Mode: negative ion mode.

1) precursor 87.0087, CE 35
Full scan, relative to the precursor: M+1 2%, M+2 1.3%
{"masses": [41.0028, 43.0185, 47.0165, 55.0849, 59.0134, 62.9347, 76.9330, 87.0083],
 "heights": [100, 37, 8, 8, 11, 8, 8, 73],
 "assignment": ["C2HO-", "C2H3O-", "", "", "C2H3O2-", "", "", "C3H3O3- precursor"]}
The ion is C3H3O3-. RT 324 s.

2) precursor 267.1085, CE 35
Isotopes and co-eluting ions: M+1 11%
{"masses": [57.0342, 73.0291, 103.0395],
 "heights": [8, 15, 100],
 "assignment": ["C3H5O-", "C3H5O2-", "C4H7O3-"]}
The ion is C10H19O8-. RT 324 s.

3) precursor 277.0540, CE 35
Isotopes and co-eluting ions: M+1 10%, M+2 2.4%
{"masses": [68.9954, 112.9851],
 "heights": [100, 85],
 "assignment": ["CF3-", "C2F3O2-"]}
C8H12F3O7-; most likely C6H12O5 as [M+CF3COO]-. No structure assigned. Likely class: Organooxygen compounds. This ion alone may not settle the call. RT 321 s.

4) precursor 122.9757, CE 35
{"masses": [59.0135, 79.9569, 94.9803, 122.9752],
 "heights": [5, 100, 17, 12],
 "assignment": ["C2H3O2-", "", "CH3O3S-", "C2H3O4S- precursor"]}
C2H3O4S-; most likely C2H4O4S as [M-H]-. No structure assigned. Likely class: Organic sulfonic acids and derivatives. RT 318 s.
Structure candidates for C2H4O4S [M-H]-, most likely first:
0.48 Sulfoacetaldehyde, O=CCS(=O)(=O)O
0.04 oxirane-2-sulfonic acid, O=S(=O)(O)C1CO1
0.48 other

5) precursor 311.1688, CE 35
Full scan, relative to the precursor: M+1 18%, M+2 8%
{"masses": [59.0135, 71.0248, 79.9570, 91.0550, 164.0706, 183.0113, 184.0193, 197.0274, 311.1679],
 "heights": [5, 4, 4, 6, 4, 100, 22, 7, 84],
 "assignment": ["C2H3O2-", "", "", "C7H7-", "", "C8H7O3S-", "C8H8O3S-•", "C9H9O3S-", "C17H27O3S- precursor"]}
C17H27O3S-; most likely C17H28O3S as [M-H]-. No structure assigned. Likely class: Benzene and substituted derivatives. RT 322 s.
Structure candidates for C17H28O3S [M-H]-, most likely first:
0.13 4-undecan-3-ylbenzenesulfonic acid, CCCCCCCCC(CC)c1ccc(S(=O)(=O)O)cc1
0.11 4-undecan-6-ylbenzenesulfonic acid, CCCCCC(CCCCC)c1ccc(S(=O)(=O)O)cc1
0.07 C11-LAS, CCCCCCC(CCCC)c1ccc(S(=O)(=O)O)cc1
0.07 4-undecan-2-ylbenzenesulfonic acid, CCCCCCCCCC(C)c1ccc(S(=O)(=O)O)cc1
0.62 other

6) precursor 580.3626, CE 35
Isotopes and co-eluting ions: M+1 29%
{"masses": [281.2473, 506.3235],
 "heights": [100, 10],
 "assignment": ["C18H33O2-", "C25H49NO7P-"]}
The ion is C28H55NO9P-. Likely class: Glycerophospholipids. RT 322 s.

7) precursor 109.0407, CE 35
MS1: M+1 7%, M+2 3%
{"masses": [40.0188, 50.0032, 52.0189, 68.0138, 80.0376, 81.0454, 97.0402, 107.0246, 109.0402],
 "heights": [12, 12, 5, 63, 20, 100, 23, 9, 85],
 "assignment": ["C2H2N-", "C3N-", "C3H2N-", "C3H2NO-", "C4H4N2-•", "C4H5N2-", "", "", "C5H5N2O- precursor"]}
The ion is C5H5N2O-. Likely class: Azoles. RT 323 s.

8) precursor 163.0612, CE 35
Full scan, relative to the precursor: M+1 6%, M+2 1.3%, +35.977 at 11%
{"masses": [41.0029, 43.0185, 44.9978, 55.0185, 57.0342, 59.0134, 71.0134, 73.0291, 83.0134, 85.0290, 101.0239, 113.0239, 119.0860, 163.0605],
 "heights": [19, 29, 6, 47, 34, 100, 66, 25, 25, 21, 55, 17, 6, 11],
 "assignment": ["C2HO-", "C2H3O-", "CHO2-", "C3H3O-", "C3H5O-", "C2H3O2-", "C3H3O2-", "C3H5O2-", "C4H3O2-", "C4H5O2-", "C4H5O3-", "C5H5O3-", "", "C6H11O5- precursor"]}
The ion is C6H11O5-. Likely class: Organooxygen compounds. RT 327 s.

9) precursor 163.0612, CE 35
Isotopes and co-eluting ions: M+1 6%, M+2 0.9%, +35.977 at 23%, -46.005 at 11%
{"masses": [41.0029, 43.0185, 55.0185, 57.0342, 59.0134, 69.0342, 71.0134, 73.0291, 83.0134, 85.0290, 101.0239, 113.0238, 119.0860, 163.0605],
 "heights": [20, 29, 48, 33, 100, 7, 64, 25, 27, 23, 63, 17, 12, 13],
 "assignment": ["C2HO-", "C2H3O-", "C3H3O-", "C3H5O-", "C2H3O2-", "C4H5O-", "C3H3O2-", "C3H5O2-", "C4H3O2-", "C4H5O2-", "C4H5O3-", "C5H5O3-", "", "C6H11O5- precursor"]}
The ion is C6H11O5-. Likely class: Organooxygen compounds. RT 318 s.

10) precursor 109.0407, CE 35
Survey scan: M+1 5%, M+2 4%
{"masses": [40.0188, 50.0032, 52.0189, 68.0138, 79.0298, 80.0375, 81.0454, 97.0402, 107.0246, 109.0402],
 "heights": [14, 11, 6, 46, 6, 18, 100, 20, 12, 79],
 "assignment": ["C2H2N-", "C3N-", "C3H2N-", "C3H2NO-", "C4H3N2-", "C4H4N2-•", "C4H5N2-", "", "", "C5H5N2O- precursor"]}
The ion is C5H5N2O-. Likely class: Azoles. RT 318 s.

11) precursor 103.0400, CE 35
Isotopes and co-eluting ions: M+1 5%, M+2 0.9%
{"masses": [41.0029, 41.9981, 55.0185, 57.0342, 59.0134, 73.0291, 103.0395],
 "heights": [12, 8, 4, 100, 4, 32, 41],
 "assignment": ["C2HO-", "", "C3H3O-", "C3H5O-", "C2H3O2-", "C3H5O2-", "C4H7O3- precursor"]}
The ion is C4H7O3-. RT 327 s.

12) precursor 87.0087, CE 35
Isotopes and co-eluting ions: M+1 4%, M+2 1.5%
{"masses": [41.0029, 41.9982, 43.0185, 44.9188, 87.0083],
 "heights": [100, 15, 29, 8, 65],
 "assignment": ["C2HO-", "", "C2H3O-", "", "C3H3O3- precursor"]}
The ion is C3H3O3-. RT 319 s.

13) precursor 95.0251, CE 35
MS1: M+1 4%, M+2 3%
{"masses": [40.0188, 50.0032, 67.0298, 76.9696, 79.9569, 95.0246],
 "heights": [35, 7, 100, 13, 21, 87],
 "assignment": ["C2H2N-", "C3N-", "C3H3N2-", "", "", "C4H3N2O- precursor"]}
C4H3N2O-; most likely C4H4N2O as [M-H]-. No structure assigned. RT 320 s.
Structure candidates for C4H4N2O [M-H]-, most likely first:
0.24 1H-imidazole-5-carbaldehyde, O=Cc1cnc[nH]1
0.03 2-Hydroxypyrazine, O=c1cncc[nH]1
0.73 other

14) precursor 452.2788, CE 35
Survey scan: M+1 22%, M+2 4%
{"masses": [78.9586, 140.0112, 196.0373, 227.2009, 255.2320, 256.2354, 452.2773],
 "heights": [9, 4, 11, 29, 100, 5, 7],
 "assignment": ["O3P-", "C2H7NO4P-", "C5H11NO5P-", "C14H27O2-", "C16H31O2-", "", "C21H43NO7P- precursor"]}
LPE 16:0, C21H44NO7P, [M-H]-; lysophosphatidylethanolamine by its class-specific fragments. Branching and the place of the chain on the backbone are not determined. RT 320 s.

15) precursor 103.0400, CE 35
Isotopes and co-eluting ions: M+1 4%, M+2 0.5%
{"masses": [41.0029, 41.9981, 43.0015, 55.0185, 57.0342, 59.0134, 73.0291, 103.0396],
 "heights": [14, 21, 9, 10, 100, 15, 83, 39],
 "assignment": ["C2HO-", "", "", "C3H3O-", "C3H5O-", "C2H3O2-", "C3H5O2-", "C4H7O3- precursor"]}
The ion is C4H7O3-. RT 322 s.

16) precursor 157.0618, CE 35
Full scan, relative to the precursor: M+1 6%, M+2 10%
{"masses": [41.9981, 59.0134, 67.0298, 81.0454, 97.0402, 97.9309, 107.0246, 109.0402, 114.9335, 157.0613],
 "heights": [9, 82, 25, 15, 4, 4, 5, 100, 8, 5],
 "assignment": ["CNO-", "C2H3O2-", "C3H3N2-", "C4H5N2-", "C4H5N2O-", "", "C5H3N2O-", "C5H5N2O-", "", "C6H9N2O3- precursor"]}
C6H9N2O3-; most likely C6H10N2O3 as [M-H]-. No structure assigned. Likely class: Azoles. RT 317 s.
Structure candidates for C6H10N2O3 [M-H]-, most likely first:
0.48 1-(1H-imidazol-4-yl)propane-1,2,3-triol, OCC(O)C(O)c1c[nH]cn1
0.04 1-(1H-pyrazol-4-yl)propane-1,2,3-triol, OCC(O)C(O)c1cn[nH]c1
0.48 other

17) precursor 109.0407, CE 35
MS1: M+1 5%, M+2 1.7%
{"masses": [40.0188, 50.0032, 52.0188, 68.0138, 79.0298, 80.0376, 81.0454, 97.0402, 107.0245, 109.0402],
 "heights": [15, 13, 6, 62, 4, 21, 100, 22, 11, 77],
 "assignment": ["C2H2N-", "C3N-", "C3H2N-", "C3H2NO-", "C4H3N2-", "C4H4N2-•", "C4H5N2-", "", "", "C5H5N2O- precursor"]}
The ion is C5H5N2O-. Likely class: Azoles. RT 328 s.

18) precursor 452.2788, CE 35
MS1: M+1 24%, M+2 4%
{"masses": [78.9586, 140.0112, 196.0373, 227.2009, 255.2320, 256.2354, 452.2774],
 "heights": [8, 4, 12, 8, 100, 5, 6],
 "assignment": ["O3P-", "C2H7NO4P-", "C5H11NO5P-", "C14H27O2-", "C16H31O2-", "", "C21H43NO7P- precursor"]}
Level 3: LPE 16:0 | C21H44NO7P | [M-H]-. RT 325 s.

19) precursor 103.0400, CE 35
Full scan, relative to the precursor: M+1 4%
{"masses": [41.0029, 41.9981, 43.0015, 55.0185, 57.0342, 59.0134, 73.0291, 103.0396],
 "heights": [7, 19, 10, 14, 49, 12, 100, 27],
 "assignment": ["C2HO-", "", "", "C3H3O-", "C3H5O-", "C2H3O2-", "C3H5O2-", "C4H7O3- precursor"]}
The ion is C4H7O3-. RT 317 s.

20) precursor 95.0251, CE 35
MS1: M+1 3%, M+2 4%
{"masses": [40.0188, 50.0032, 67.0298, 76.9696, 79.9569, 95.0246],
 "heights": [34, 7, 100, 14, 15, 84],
 "assignment": ["C2H2N-", "C3N-", "C3H3N2-", "", "", "C4H3N2O- precursor"]}
C4H3N2O-; most likely C4H4N2O as [M-H]-. No structure assigned. RT 326 s.
Structure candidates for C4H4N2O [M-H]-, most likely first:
0.24 1H-imidazole-5-carbaldehyde, O=Cc1cnc[nH]1
0.03 2-Hydroxypyrazine, O=c1cncc[nH]1
0.73 other

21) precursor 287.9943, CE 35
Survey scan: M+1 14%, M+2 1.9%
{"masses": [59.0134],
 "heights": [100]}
Not annotated. RT 319 s.

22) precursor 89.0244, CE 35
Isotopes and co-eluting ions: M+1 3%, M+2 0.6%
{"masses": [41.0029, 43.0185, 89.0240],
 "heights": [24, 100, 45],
 "assignment": ["C2HO-", "C2H3O-", "C3H5O3- precursor"]}
The ion is C3H5O3-. May be an in-source fragment. RT 324 s.

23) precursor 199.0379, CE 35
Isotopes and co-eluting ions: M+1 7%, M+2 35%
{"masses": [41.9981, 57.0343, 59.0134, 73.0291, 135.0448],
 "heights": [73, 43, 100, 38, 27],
 "assignment": ["", "C3H5O-", "C2H3O2-", "C3H5O2-", ""]}
C6H12ClO5-; most likely C6H12O5 as [M+Cl]-. No structure assigned. Likely class: Organooxygen compounds. This ion alone may not settle the call. RT 319 s.

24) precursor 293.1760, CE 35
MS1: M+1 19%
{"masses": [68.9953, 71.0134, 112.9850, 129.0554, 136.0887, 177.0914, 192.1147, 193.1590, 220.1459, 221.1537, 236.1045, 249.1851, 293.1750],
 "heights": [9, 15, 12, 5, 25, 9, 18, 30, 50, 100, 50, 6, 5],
 "assignment": ["", "C3H3O2-", "", "C6H9O3-", "C9H12O-•", "C11H13O2-", "C12H16O2-•", "C13H21O-", "C14H20O2-•", "C14H21O2-", "C13H16O4-•", "C16H25O2-", "C17H25O4- precursor"]}
The ion is C17H25O4-. Likely class: Prenol lipids. RT 328 s.

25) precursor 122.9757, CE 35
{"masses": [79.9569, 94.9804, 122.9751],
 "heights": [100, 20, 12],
 "assignment": ["", "CH3O3S-", "C2H3O4S- precursor"]}
C2H3O4S-; most likely C2H4O4S as [M-H]-. No structure assigned. Likely class: Organic sulfonic acids and derivatives. RT 323 s.
Structure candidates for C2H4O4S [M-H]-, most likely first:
0.48 Sulfoacetaldehyde, O=CCS(=O)(=O)O
0.04 oxirane-2-sulfonic acid, O=S(=O)(O)C1CO1
0.48 other

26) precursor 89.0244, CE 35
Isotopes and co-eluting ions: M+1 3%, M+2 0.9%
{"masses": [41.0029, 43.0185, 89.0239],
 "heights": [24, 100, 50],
 "assignment": ["C2HO-", "C2H3O-", "C3H5O3- precursor"]}
The ion is C3H5O3-. May be an in-source fragment. RT 319 s.

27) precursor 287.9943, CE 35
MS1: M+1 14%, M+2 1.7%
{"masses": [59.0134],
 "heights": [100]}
No annotation. RT 324 s.

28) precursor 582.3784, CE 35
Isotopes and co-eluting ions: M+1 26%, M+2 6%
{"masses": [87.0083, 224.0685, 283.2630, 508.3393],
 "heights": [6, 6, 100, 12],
 "assignment": ["", "C7H15NO5P-", "C18H35O2-", ""]}
[M+CH3COO]- of LPC 18:0, C26H54NO7P; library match, given at the level the spectrum supports. (lysophosphatidylcholine). RT 318 s.

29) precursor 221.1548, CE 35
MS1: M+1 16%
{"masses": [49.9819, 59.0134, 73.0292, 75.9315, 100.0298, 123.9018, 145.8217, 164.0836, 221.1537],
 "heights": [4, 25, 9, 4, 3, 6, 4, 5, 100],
 "assignment": ["", "C2H3O2-", "C3H5O2-", "", "", "", "", "C10H12O2-•", "C14H21O2- precursor"]}
C14H21O2-; most likely C14H22O2 as [M-H]-. No structure assigned. Likely class: Benzene and substituted derivatives. RT 317 s.
Structure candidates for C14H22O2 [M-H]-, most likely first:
0.41 2,5-Di-tert-butylhydroquinone, CC(C)(C)c1cc(O)c(C(C)(C)C)cc1O
0.28 2,6-Di-tert-butylhydroquinone, CC(C)(C)c1cc(O)cc(C(C)(C)C)c1O
0.03 3,5-ditert-butylbenzene-1,2-diol, CC(C)(C)c1cc(O)c(O)c(C(C)(C)C)c1
0.28 other

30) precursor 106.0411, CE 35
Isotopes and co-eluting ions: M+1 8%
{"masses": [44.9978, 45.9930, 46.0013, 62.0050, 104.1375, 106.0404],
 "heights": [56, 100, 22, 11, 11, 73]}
Unknown. RT 316 s.

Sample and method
Organism or sample type: Homo sapiens
Mass spectrometer: Thermo Orbitrap Fusion Lumos Tribrid
Method: HILIC negative
Clinical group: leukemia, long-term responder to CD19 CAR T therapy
Time: day 28 after CAR T infusion
Material: bone marrow serum
Treatment: CD19 CAR T cell therapy
Sample metadata: outcome: Long-term responders
Data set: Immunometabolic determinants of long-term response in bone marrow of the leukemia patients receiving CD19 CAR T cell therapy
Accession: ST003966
